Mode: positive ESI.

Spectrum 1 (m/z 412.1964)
(395.1711, 551) <C20H27O8+ loss of NH3>,
(395.1332, 650),
(380.1321, 328),
(377.1601, 999) <C20H25O7+ loss of H2O + NH3>,
(377.1218, 728),
(359.1491, 670) <C20H23O6+ loss of 2 H2O + NH3>,
(349.1276, 509) <C18H21O7+ loss of C2H9NO>,
(331.1538, 510) <C19H23O5+ loss of CH7NO3>,
(331.1168, 380) <C18H19O6+ loss of C2H11NO2>,
(317.1385, 327) <C18H21O5+ loss of C2H9NO3>,
(317.1017, 375) <C17H17O6+ loss of C3H13NO2>,
(313.1432, 410) <C19H21O4+ loss of CH9NO4>,
(299.1271, 489) <C18H19O4+>,
(271.1326, 324) <C17H19O3+>
Annotation?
The ion is C20H30NO8+. Estimated probability 0.99. Elutes at 295 s.

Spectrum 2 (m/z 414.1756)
(397.1484, 494) <C19H25O9+ loss of NH3>,
(379.1386, 999) <C19H23O8+ loss of H2O + NH3>,
(365.1236, 315) <C18H21O8+ loss of CH7NO>,
(361.1656, 300),
(361.1275, 608) <C19H21O7+ loss of 2 H2O + NH3>,
(351.1441, 514) <C18H23O7+ loss of CH5NO2>,
(347.1125, 400) <C18H19O7+ loss of CH9NO2>,
(333.1328, 606) <C18H21O6+ loss of CH7NO3>,
(319.1174, 549) <C17H19O6+ loss of C2H9NO3>,
(315.1218, 407) <C18H19O5+ loss of CH9NO4>,
(301.1064, 475) <C17H17O5+>,
(287.1274, 343) <C17H19O4+>,
(273.1120, 360) <C16H17O4+>,
(227.1071, 290) <C15H15O2+>
Annotation?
Likely formula C19H24O9 ([M+NH4]+, ion C19H28NO9+). Estimated probability 0.98. Elutes at 296 s.

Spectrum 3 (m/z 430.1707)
(395.1718, 411),
(395.1330, 999) <C19H23O9+ loss of H2O + NH3>,
(381.1140, 416),
(377.1601, 491),
(377.1217, 559) <C19H21O8+ loss of 2 H2O + NH3>,
(367.1386, 547) <C18H23O8+ loss of CH5NO2>,
(363.1071, 492) <C18H19O8+ loss of CH9NO2>,
(349.1277, 647) <C18H21O7+ loss of CH7NO3>,
(335.1122, 614) <C17H19O7+ loss of C2H9NO3>,
(317.1383, 432) <C18H21O5+>,
(317.1015, 520) <C17H17O6+>,
(303.1223, 370) <C17H19O5+>,
(289.1066, 523) <C16H17O5+>,
(271.0964, 442) <C16H15O4+>
Annotation?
Likely formula C19H24O10 ([M+NH4]+, ion C19H28NO10+). Estimated probability 0.98. Elutes at 297 s.

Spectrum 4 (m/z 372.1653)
(355.1388, 682) <C17H23O8+ loss of NH3>,
(337.1645, 346),
(337.1277, 999) <C17H21O7+ loss of H2O + NH3>,
(323.1120, 344) <C16H19O7+ loss of CH7NO>,
(319.1537, 249),
(319.1170, 421) <C17H19O6+ loss of 2 H2O + NH3>,
(309.1327, 510) <C16H21O6+ loss of CH5NO2>,
(305.1016, 303) <C16H17O6+ loss of CH9NO2>,
(291.1223, 581) <C16H19O5+ loss of CH7NO3>,
(277.1069, 489) <C15H17O5+ loss of C2H9NO3>,
(259.0963, 351) <C15H15O4+>,
(249.1123, 287) <C14H17O4+>,
(245.1172, 285) <C15H17O3+>,
(231.1019, 348) <C14H15O3+>
Which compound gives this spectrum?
Likely formula C17H22O8 ([M+NH4]+, ion C17H26NO8+). Estimated probability 0.99. Elutes at 298 s.

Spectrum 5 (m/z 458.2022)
(423.1741, 847),
(423.1249, 592),
(405.1570, 885),
(391.1432, 658),
(377.1599, 672) <C20H25O7+ loss of CH7NO3>,
(377.1216, 455) <C19H21O8+ loss of C2H11NO2>,
(363.1069, 534) <C18H19O8+ loss of C3H13NO2>,
(359.1494, 542) <C20H23O6+ loss of CH9NO4>,
(345.1333, 710) <C19H21O6+>,
(327.1220, 484) <C19H19O5+>,
(317.1383, 480) <C18H21O5+>,
(299.1271, 565) <C18H19O4+>,
(285.1117, 573),
(196.1331, 999) <C11H18NO2+>
Identity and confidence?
The ion is C21H32NO10+. Estimated probability 0.98. Elutes at 298 s.

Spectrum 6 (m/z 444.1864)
(409.1483, 999) <C20H25O9+ loss of H2O + NH3>,
(395.1356, 373) <C19H23O9+ loss of CH7NO>,
(391.1354, 728),
(381.1575, 404),
(377.1229, 546) <C19H21O8+ loss of CH9NO2>,
(363.1433, 809) <C19H23O7+ loss of CH7NO3>,
(359.1121, 440) <C19H19O7+ loss of CH11NO3>,
(349.1283, 671) <C18H21O7+ loss of C2H9NO3>,
(345.1333, 470) <C19H21O6+ loss of CH9NO4>,
(331.1170, 600) <C18H19O6+>,
(313.1063, 384) <C18H17O5+>,
(303.1222, 448) <C17H19O5+>,
(289.1068, 387),
(285.1117, 380) <C17H17O4+>
Best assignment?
Likely formula C20H26O10 ([M+NH4]+, ion C20H30NO10+). Estimated probability 0.97. Elutes at 299 s.

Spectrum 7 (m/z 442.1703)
(425.1348, 422),
(424.2243, 406),
(407.1720, 555),
(407.1327, 999) <C20H23O9+ loss of H2O + NH3>,
(389.1597, 664),
(389.1213, 469) <C20H21O8+ loss of 2 H2O + NH3>,
(379.1358, 449),
(361.1651, 437),
(361.1276, 637) <C19H21O7+ loss of CH7NO3>,
(347.1122, 546) <C18H19O7+ loss of C2H9NO3>,
(343.1539, 412),
(329.1382, 429) <C19H21O5+>,
(329.1009, 429) <C18H17O6+>,
(301.1065, 433) <C17H17O5+>
Best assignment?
Likely formula C20H24O10 ([M+NH4]+, ion C20H28NO10+). Estimated probability 0.97. Elutes at 301 s.

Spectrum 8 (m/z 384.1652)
(367.1764, 305),
(367.1382, 758) <C18H23O8+ loss of NH3>,
(349.1651, 541),
(349.1277, 999) <C18H21O7+ loss of H2O + NH3>,
(331.1535, 375),
(331.1168, 379) <C18H19O6+ loss of 2 H2O + NH3>,
(321.1327, 508) <C17H21O6+ loss of CH5NO2>,
(303.1583, 329),
(303.1220, 475) <C17H19O5+ loss of CH7NO3>,
(289.1065, 347) <C16H17O5+ loss of C2H9NO3>,
(275.1275, 301) <C16H19O4+>,
(271.0963, 247) <C16H15O4+>,
(261.1118, 271) <C15H17O4+>,
(243.1016, 244) <C15H15O3+>
What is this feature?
The ion is C18H26NO8+. Estimated probability 1.00. Elutes at 301 s.

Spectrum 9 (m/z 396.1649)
(396.1636, 291) <C19H26NO8+ (precursor)>,
(379.1397, 369) <C19H23O8+ loss of NH3>,
(364.1386, 769) <C18H22NO7+ loss of CH4O>,
(361.1658, 312),
(361.1275, 481) <C19H21O7+ loss of H2O + NH3>,
(343.1541, 190),
(333.1325, 205) <C18H21O6+ loss of CH5NO2>,
(332.1127, 999) <C17H18NO6+ loss of C2H8O2>,
(315.1221, 193) <C18H19O5+ loss of CH7NO3>,
(304.1184, 194) <C16H18NO5+ loss of C3H8O3>,
(286.1071, 566) <C16H16NO4+>,
(260.1274, 215) <C15H18NO3+>,
(227.1075, 176) <C15H15O2+>,
(217.1223, 292) <C14H17O2+>
What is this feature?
Ion formula probably C19H26NO8+. Estimated probability 0.80. Elutes at 301 s.

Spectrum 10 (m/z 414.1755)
(397.1480, 539) <C19H25O9+ loss of NH3>,
(379.1763, 290),
(379.1382, 999) <C19H23O8+ loss of H2O + NH3>,
(365.1230, 336) <C18H21O8+ loss of CH7NO>,
(361.1654, 316),
(361.1275, 547) <C19H21O7+ loss of 2 H2O + NH3>,
(351.1439, 491) <C18H23O7+ loss of CH5NO2>,
(347.1122, 317) <C18H19O7+ loss of CH9NO2>,
(333.1325, 495) <C18H21O6+ loss of CH7NO3>,
(319.1170, 468) <C17H19O6+ loss of C2H9NO3>,
(301.1064, 367) <C17H17O5+>,
(287.1273, 278) <C17H19O4+>,
(273.1118, 407) <C16H17O4+>,
(259.0962, 261)
What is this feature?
Likely formula C19H24O9 ([M+NH4]+, ion C19H28NO9+). Estimated probability 0.96. Elutes at 302 s.

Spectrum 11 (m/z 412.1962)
(395.1708, 332) <C20H27O8+ loss of NH3>,
(395.1324, 290),
(377.1600, 591) <C20H25O7+ loss of H2O + NH3>,
(377.1214, 430),
(359.1491, 437) <C20H23O6+ loss of 2 H2O + NH3>,
(349.1276, 304) <C18H21O7+ loss of C2H9NO>,
(331.7459, 295),
(331.1538, 361) <C19H23O5+ loss of CH7NO3>,
(313.1430, 242) <C19H21O4+ loss of CH9NO4>,
(210.1488, 999) <C12H20NO2+>,
(209.1645, 265),
(182.1539, 397) <C11H20NO+>,
(128.0705, 230),
(100.1120, 424)
Annotation?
The ion is C20H30NO8+. Estimated probability 1.00. Elutes at 303 s.

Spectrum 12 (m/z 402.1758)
(385.1484, 375) <C18H25O9+ loss of NH3>,
(367.1389, 999) <C18H23O8+ loss of H2O + NH3>,
(353.1238, 451) <C17H21O8+ loss of CH7NO>,
(349.1281, 574) <C18H21O7+ loss of 2 H2O + NH3>,
(339.1444, 461) <C17H23O7+ loss of CH5NO2>,
(335.1125, 605) <C17H19O7+ loss of CH9NO2>,
(321.1331, 569) <C17H21O6+ loss of CH7NO3>,
(317.1018, 324) <C17H17O6+ loss of CH11NO3>,
(307.1174, 618) <C16H19O6+ loss of C2H9NO3>,
(303.1223, 331) <C17H19O5+ loss of CH9NO4>,
(289.1067, 622) <C16H17O5+>,
(271.0966, 311) <C16H15O4+>,
(261.1122, 413) <C15H17O4+>,
(215.1067, 300) <C14H15O2+>
Best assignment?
Likely formula C18H24O9 ([M+NH4]+, ion C18H28NO9+). Estimated probability 0.97. Elutes at 303 s.

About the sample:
Source given for the study: environmental samples
Acquired on: Q Exactive
Extract: solid phase extraction (PPL), methanol
Material: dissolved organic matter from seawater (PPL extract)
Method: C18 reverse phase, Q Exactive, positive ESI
Project: Lab ETNP 2017 and 2018
Repository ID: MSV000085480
